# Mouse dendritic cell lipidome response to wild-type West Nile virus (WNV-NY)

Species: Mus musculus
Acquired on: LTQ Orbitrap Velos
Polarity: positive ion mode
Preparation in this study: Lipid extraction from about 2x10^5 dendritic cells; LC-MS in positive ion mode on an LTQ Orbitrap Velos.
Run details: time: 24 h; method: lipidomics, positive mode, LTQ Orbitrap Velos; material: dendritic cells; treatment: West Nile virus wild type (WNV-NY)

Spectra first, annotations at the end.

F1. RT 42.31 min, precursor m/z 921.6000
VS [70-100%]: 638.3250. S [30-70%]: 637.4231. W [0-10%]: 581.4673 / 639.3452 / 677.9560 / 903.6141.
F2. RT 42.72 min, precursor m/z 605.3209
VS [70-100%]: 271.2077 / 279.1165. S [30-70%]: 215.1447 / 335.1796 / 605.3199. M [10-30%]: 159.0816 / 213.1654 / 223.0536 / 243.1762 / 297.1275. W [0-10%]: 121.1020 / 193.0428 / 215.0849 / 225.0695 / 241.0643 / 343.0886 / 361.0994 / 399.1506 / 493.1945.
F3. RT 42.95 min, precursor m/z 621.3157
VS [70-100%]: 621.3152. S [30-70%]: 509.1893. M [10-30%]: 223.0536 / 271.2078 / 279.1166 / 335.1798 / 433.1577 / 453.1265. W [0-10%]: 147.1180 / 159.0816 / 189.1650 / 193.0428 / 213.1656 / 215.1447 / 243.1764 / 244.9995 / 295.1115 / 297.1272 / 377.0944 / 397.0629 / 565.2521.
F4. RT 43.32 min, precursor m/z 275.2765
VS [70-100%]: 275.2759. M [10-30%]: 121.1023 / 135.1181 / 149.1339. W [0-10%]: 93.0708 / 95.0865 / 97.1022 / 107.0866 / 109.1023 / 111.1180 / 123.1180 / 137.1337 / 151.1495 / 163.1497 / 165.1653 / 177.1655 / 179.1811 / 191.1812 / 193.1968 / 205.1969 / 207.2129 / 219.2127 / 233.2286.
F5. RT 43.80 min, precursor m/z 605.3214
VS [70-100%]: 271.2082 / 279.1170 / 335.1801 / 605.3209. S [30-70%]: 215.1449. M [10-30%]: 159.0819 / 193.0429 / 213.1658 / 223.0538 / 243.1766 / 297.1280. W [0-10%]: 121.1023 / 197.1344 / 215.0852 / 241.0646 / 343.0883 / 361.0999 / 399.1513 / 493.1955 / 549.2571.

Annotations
F1 (921.6000): Not annotated.
F2 (605.3209): [M+H]+ of Bis (2,4-di-tert-butylphenyl) pentaerythritol diphosphite (C33H50O6P2); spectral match. O1CC2(COP1Oc1ccc(C(C)(C)C)cc1C(C)(C)C)COP(Oc1ccc(C(C)(C)C)cc1C(C)(C)C)OC2.
Fragment ions: 605.3199 precursor; 335.1796 C19H28O3P+; 279.1165 C15H20O3P+; 271.2077 C19H27O+; 243.1762 C17H23O+; 223.0536 C11H12O3P+; 215.1447 C15H19O+; 213.1654 C16H21+; 159.0816 C11H11O+
F3 (621.3157): C33H51O7P2+; most likely C33H50O7P2 as [M+H]+. No structure assigned. Class: Benzene and substituted derivatives. Estimated probability 0.96.
Possible structures for C33H50O7P2 [M+H]+ (probability): CC(C)(C)c1ccc(OP2OCC3(CO2)COP(=O)(Oc2ccc(C(C)(C)C)cc2C(C)(C)C)OC3)c(C(C)(C)C)c1 30%; CC(C)(C)c1ccc(OP2(=O)OCC3(CO2)COP(=O)(c2ccc(C(C)(C)C)cc2C(C)(C)C)OC3)c(C(C)(C)C)c1 (in silico) 4%; not listed 66%
Fragment ions: 621.3152 precursor; 565.2521 C29H43O7P2+ loss of C4H8; 509.1893 C25H35O7P2+; 453.1265 C21H27O7P2+; 433.1577 C19H31O7P2+; 397.0629 C17H19O7P2+; 377.0944 C15H23O7P2+; 335.1798 C19H28O3P+; 297.1272 C15H22O4P+; 295.1115 C15H20O4P+; 279.1166 C15H20O3P+; 271.2078 C19H27O+; 244.9995 C5H11O7P2+; 243.1764 C17H23O+; 223.0536 C11H12O3P+; 215.1447 C15H19O+; 213.1656 C16H21+; 189.1650 C14H21+; 159.0816 C11H11O+; 147.1180 C11H15+
F4 (275.2765): Ion formula C20H35+; adduct and structure open. Class: Unsaturated hydrocarbons. Estimated probability 1.00.
Fragment ions: 275.2759 precursor; 233.2286 C17H29+ loss of C3H6; 219.2127 C16H27+ loss of C4H8; 207.2129 C15H27+ loss of C5H8; 205.1969 C15H25+ loss of C5H10; 193.1968 C14H25+ loss of C6H10; 191.1812 C14H23+ loss of C6H12; 179.1811 C13H23+ loss of C7H12; 177.1655 C13H21+ loss of C7H14; 165.1653 C12H21+; 163.1497 C12H19+; 151.1495 C11H19+; 149.1339 C11H17+; 137.1337 C10H17+; 135.1181 C10H15+; 123.1180 C9H15+; 121.1023 C9H13+; 111.1180 C8H15+; 109.1023 C8H13+; 107.0866 C8H11+; 97.1022 C7H13+; 95.0865 C7H11+; 93.0708 C7H9+
F5 (605.3214): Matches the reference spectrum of Bis (2,4-di-tert-butylphenyl) pentaerythritol diphosphite. Formula C33H50O6P2, ion [M+H]+, structure CC(C)(C)c1ccc(OP2OCC3(CO2)COP(Oc2ccc(C(C)(C)C)cc2C(C)(C)C)OC3)c(C(C)(C)C)c1.
Fragment ions: 605.3209 precursor; 335.1801 C19H28O3P+; 279.1170 C15H20O3P+; 271.2082 C19H27O+; 243.1766 C17H23O+; 223.0538 C11H12O3P+; 215.1449 C15H19O+; 213.1658 C16H21+; 159.0819 C11H11O+
